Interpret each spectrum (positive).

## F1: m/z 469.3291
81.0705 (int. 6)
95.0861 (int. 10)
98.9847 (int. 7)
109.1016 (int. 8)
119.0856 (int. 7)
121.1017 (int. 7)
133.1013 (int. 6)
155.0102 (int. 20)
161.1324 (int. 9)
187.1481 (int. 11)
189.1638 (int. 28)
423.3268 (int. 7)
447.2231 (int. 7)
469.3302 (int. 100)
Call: Ion formula C30H45O4+; adduct and structure open. Class: Prenol lipids. Retention 6.8 min.
Peak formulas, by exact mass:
  m/z 81.0705 C6H9+
  m/z 95.0861 C7H11+
  m/z 109.1016 C8H13+
  m/z 119.0856 C9H11+
  m/z 133.1013 C10H13+
  m/z 161.1324 C12H17+
  m/z 187.1481 C14H19+
  m/z 189.1638 C14H21+
  m/z 423.3268 C29H43O2+ (CH2O2 lost)
  m/z 469.3302 precursor

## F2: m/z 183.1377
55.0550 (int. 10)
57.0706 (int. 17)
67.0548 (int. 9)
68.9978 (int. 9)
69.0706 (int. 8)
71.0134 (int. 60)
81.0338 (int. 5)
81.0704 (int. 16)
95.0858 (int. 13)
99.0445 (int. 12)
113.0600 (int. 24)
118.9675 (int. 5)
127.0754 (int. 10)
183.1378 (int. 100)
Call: Ion formula C11H19O2+; adduct and structure open. Retention 6.8 min.
Peak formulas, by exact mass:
  m/z 55.0550 C4H7+ (C7H12O2 lost)
  m/z 57.0706 C4H9+ (C7H10O2 lost)
  m/z 67.0548 C5H7+ (C6H12O2 lost)
  m/z 68.9978 C3HO2+ (C8H18 lost)
  m/z 69.0706 C5H9+ (C6H10O2 lost)
  m/z 71.0134 C3H3O2+ (C8H16 lost)
  m/z 81.0338 C5H5O+ (C6H14O lost)
  m/z 81.0704 C6H9+ (C5H10O2 lost)
  m/z 95.0858 C7H11+ (C4H8O2 lost)
  m/z 99.0445 C5H7O2+ (C6H12 lost)
  m/z 113.0600 C6H9O2+ (C5H10 lost)
  m/z 127.0754 C7H11O2+ (C4H8 lost)
  m/z 183.1378 precursor

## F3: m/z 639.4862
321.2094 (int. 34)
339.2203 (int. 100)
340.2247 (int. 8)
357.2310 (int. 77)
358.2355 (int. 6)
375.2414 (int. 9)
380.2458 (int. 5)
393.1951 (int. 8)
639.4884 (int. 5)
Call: Unassigned. Retention 6.9 min.

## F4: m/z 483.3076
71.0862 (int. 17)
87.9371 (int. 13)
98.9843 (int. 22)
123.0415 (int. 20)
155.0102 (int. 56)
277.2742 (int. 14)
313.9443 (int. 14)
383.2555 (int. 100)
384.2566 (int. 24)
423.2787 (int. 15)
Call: Unassigned. Retention 7.0 min.

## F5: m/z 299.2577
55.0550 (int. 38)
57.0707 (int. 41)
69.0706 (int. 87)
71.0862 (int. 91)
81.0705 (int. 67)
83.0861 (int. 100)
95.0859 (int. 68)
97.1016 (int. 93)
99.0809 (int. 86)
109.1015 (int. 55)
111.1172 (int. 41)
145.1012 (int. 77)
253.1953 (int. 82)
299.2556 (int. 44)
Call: Ion formula C18H35O3+; adduct and structure open. Retention 7.0 min.
Peak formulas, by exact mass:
  m/z 55.0550 C4H7+
  m/z 57.0707 C4H9+
  m/z 69.0706 C5H9+
  m/z 71.0862 C5H11+
  m/z 81.0705 C6H9+
  m/z 83.0861 C6H11+
  m/z 95.0859 C7H11+
  m/z 97.1016 C7H13+
  m/z 99.0809 C6H11O+
  m/z 109.1015 C8H13+ (C10H22O3 lost)
  m/z 111.1172 C8H15+ (C10H20O3 lost)
  m/z 145.1012 C11H13+ (C7H22O3 lost)
  m/z 299.2556 precursor

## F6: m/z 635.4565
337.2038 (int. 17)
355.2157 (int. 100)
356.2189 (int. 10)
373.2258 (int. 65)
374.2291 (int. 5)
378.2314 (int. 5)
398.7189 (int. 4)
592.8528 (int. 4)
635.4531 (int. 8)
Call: No confident match or formula. Retention 7.1 min.

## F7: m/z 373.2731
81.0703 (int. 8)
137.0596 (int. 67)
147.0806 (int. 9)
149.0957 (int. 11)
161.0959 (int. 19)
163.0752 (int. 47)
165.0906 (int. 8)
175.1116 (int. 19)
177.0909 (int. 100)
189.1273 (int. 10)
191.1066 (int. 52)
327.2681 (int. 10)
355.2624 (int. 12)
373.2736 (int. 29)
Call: Ion formula C24H37O3+; adduct and structure open. Retention 7.1 min.
Peak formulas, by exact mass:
  m/z 81.0703 C6H9+
  m/z 137.0596 C8H9O2+
  m/z 147.0806 C10H11O+
  m/z 149.0957 C10H13O+
  m/z 161.0959 C11H13O+
  m/z 163.0752 C10H11O2+
  m/z 165.0906 C10H13O2+
  m/z 175.1116 C12H15O+ (C12H22O2 lost)
  m/z 177.0909 C11H13O2+ (C13H24O lost)
  m/z 189.1273 C13H17O+ (C11H20O2 lost)
  m/z 191.1066 C12H15O2+ (C12H22O lost)
  m/z 327.2681 C23H35O+ (CH2O2 lost)
  m/z 355.2624 C24H35O2+ (H2O lost)
  m/z 373.2736 precursor

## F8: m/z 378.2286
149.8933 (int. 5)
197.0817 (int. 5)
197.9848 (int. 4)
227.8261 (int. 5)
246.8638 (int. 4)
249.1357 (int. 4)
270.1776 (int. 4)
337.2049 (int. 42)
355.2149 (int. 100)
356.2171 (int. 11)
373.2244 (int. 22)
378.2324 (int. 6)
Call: No annotation. Retention 7.2 min.

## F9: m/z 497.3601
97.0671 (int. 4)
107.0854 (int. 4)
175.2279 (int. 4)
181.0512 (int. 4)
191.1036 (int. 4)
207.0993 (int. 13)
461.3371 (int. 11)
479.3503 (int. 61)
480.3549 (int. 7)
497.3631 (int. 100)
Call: C30H50NaO4+; most likely C30H50O4 as [M+Na]+. No structure assigned. Class: Prenol lipids. Retention 7.2 min.
Peak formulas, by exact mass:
  m/z 107.0854 C8H11+
  m/z 191.1036 C10H16NaO2+
  m/z 207.0993 C10H16NaO3+
  m/z 479.3503 C30H48NaO3+ (H2O lost)
  m/z 497.3631 precursor
Chance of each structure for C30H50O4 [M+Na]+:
  Isoiridogermanal, CC(C)=CCCC(C)=CCC(O)C(C)=CCCC1(C)C(CCCO)C(=C(C)C=O)CCC1(C)O: 0.08
  CC(C)=CCCC(C)=CC(O)CC(C)=CCCC1(C)C(CCCO)C(=C(C)C=O)CCC1(C)O: 0.05
  none of these: 0.87

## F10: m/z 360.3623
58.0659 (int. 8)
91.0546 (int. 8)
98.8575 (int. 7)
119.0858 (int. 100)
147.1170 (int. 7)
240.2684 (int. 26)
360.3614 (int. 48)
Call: Ion formula C25H46N+; adduct and structure open. Retention 7.3 min.
Peak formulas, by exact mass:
  m/z 58.0659 C3H8N+
  m/z 91.0546 C7H7+
  m/z 119.0858 C9H11+
  m/z 147.1170 C11H15+
  m/z 240.2684 C16H34N+ (C9H12 lost)
  m/z 360.3614 precursor

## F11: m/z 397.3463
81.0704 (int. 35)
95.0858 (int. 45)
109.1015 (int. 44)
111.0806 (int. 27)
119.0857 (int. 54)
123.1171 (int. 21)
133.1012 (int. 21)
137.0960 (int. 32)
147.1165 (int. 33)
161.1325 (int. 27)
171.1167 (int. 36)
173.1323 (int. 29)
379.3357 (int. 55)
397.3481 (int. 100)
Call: Ion formula C28H45O+; adduct and structure open. Class: Steroids and steroid derivatives. Retention 7.3 min.
Peak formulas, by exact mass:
  m/z 81.0704 C6H9+
  m/z 95.0858 C7H11+
  m/z 109.1015 C8H13+
  m/z 111.0806 C7H11O+
  m/z 119.0857 C9H11+
  m/z 123.1171 C9H15+
  m/z 133.1012 C10H13+
  m/z 137.0960 C9H13O+
  m/z 147.1165 C11H15+
  m/z 161.1325 C12H17+
  m/z 171.1167 C13H15+
  m/z 173.1323 C13H17+
  m/z 379.3357 C28H43+ (H2O lost)
  m/z 397.3481 precursor

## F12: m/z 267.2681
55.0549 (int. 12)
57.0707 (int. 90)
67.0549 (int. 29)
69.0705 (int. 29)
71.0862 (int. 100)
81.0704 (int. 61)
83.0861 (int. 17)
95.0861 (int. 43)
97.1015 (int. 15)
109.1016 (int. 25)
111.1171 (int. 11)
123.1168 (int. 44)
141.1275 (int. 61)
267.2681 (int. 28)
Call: Ion formula C18H35O+; adduct and structure open. Retention 7.4 min.
Peak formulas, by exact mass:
  m/z 55.0549 C4H7+
  m/z 57.0707 C4H9+
  m/z 67.0549 C5H7+
  m/z 69.0705 C5H9+ (C13H26O lost)
  m/z 71.0862 C5H11+ (C13H24O lost)
  m/z 81.0704 C6H9+ (C12H26O lost)
  m/z 83.0861 C6H11+ (C12H24O lost)
  m/z 95.0861 C7H11+ (C11H24O lost)
  m/z 97.1015 C7H13+ (C11H22O lost)
  m/z 109.1016 C8H13+ (C10H22O lost)
  m/z 111.1171 C8H15+ (C10H20O lost)
  m/z 123.1168 C9H15+ (C9H20O lost)
  m/z 141.1275 C9H17O+ (C9H18 lost)
  m/z 267.2681 precursor

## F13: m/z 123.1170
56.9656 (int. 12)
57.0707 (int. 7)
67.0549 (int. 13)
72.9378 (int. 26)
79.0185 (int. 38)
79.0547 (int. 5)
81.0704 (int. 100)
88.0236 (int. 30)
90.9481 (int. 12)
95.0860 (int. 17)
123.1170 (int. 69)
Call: Ion formula C9H15+; adduct and structure open. Retention 7.5 min.
Peak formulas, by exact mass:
  m/z 57.0707 C4H9+ (C5H6 lost)
  m/z 67.0549 C5H7+ (C4H8 lost)
  m/z 79.0547 C6H7+ (C3H8 lost)
  m/z 81.0704 C6H9+ (C3H6 lost)
  m/z 95.0860 C7H11+ (C2H4 lost)
  m/z 123.1170 precursor

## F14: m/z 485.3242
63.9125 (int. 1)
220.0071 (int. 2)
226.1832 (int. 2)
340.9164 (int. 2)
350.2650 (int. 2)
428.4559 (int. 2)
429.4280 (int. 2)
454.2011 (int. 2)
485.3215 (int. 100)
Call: No annotation. Retention 7.5 min.

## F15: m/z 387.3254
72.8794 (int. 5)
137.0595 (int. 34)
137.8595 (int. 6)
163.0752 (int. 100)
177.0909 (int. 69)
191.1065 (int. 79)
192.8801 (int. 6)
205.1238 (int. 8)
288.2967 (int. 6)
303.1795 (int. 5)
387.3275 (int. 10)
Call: Ion formula C26H43O2+; adduct and structure open. Retention 7.9 min.
Peak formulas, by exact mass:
  m/z 137.0595 C8H9O2+
  m/z 163.0752 C10H11O2+
  m/z 177.0909 C11H13O2+
  m/z 191.1065 C12H15O2+ (C14H28 lost)
  m/z 387.3275 precursor

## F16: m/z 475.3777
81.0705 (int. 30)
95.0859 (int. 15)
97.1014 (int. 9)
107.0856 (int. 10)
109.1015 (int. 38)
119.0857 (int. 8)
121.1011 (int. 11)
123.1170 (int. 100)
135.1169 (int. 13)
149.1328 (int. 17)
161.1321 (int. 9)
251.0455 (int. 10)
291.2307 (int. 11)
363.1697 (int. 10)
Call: Ion formula C30H51O4+; adduct and structure open. Retention 7.9 min.
Peak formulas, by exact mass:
  m/z 81.0705 C6H9+
  m/z 95.0859 C7H11+
  m/z 97.1014 C7H13+
  m/z 107.0856 C8H11+
  m/z 109.1015 C8H13+
  m/z 119.0857 C9H11+
  m/z 123.1170 C9H15+
  m/z 135.1169 C10H15+
  m/z 149.1328 C11H17+
  m/z 161.1321 C12H17+

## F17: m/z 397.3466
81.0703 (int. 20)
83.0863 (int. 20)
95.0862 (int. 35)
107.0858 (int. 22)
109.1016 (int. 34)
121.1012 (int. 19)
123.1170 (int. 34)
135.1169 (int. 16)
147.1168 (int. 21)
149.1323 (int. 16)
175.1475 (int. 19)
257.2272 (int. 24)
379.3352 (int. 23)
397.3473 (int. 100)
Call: Ion formula C28H45O+; adduct and structure open. Retention 8.0 min.
Peak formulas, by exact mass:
  m/z 81.0703 C6H9+
  m/z 83.0863 C6H11+
  m/z 95.0862 C7H11+
  m/z 107.0858 C8H11+
  m/z 109.1016 C8H13+
  m/z 123.1170 C9H15+
  m/z 135.1169 C10H15+
  m/z 147.1168 C11H15+
  m/z 149.1323 C11H17+
  m/z 175.1475 C13H19+
  m/z 257.2272 C19H29+ (C9H16O lost)
  m/z 379.3352 C28H43+ (H2O lost)
  m/z 397.3473 precursor

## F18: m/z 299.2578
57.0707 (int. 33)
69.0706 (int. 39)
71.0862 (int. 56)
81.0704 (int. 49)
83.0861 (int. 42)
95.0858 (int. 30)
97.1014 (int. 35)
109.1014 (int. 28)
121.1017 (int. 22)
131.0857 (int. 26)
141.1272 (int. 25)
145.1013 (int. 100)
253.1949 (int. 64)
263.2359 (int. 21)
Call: Ion formula C18H35O3+; adduct and structure open. Retention 8.1 min.
Peak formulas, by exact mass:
  m/z 57.0707 C4H9+
  m/z 69.0706 C5H9+
  m/z 71.0862 C5H11+
  m/z 81.0704 C6H9+
  m/z 83.0861 C6H11+
  m/z 95.0858 C7H11+
  m/z 97.1014 C7H13+
  m/z 109.1014 C8H13+ (C10H22O3 lost)
  m/z 131.0857 C10H11+ (C8H24O3 lost)
  m/z 141.1272 C9H17O+ (C9H18O2 lost)
  m/z 145.1013 C11H13+ (C7H22O3 lost)

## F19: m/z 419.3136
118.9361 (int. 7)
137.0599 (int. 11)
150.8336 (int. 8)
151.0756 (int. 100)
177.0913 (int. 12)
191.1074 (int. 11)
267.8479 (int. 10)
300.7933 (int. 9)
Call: Ion formula C26H43O4+; adduct and structure open. Retention 8.3 min.
Peak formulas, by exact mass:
  m/z 137.0599 C8H9O2+
  m/z 151.0756 C9H11O2+
  m/z 177.0913 C11H13O2+
  m/z 191.1074 C12H15O2+

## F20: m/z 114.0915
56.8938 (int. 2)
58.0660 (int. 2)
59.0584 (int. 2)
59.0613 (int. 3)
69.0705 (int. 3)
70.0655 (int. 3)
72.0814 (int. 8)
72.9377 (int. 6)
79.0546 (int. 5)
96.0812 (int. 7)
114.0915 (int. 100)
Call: Ion formula C6H12NO+; adduct and structure open. Retention 9.3 min.
Peak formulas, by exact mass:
  m/z 58.0660 C3H8N+ (C3H4O lost)
  m/z 69.0705 C5H9+ (CH3NO lost)
  m/z 70.0655 C4H8N+ (C2H4O lost)
  m/z 72.0814 C4H10N+ (C2H2O lost)
  m/z 79.0546 C6H7+ (H2O + NH3 lost)
  m/z 96.0812 C6H10N+ (H2O lost)
  m/z 114.0915 precursor
Chance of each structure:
  Aminocaproic acid, NCCCCCC(=O)O as [M+H-H2O]+: 0.30
  1-(1-amino-2-methylcyclopropyl)ethanone, CC(=O)C1(N)CC1C as [M+H]+: 0.07
  Caprolactam, OC1=NCCCCC1 as [M+H]+: 0.04
  none of these: 0.59

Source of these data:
Organism or sample type: Rattus norvegicus
Acquired on: Q Exactive
Sample metadata: extract: methanol-water methanol-water (1:1); latitude and longitude as deposited: 42.06 N, 87.67 W; strain: Sprague Dawley; time: time point 2; treatment: prebiotic diet (GOS and polydextrose); material: feces; method: C18 reverse phase, positive mode, Q Exactive
Data set: ONR Primary - Stool and Plasma
MassIVE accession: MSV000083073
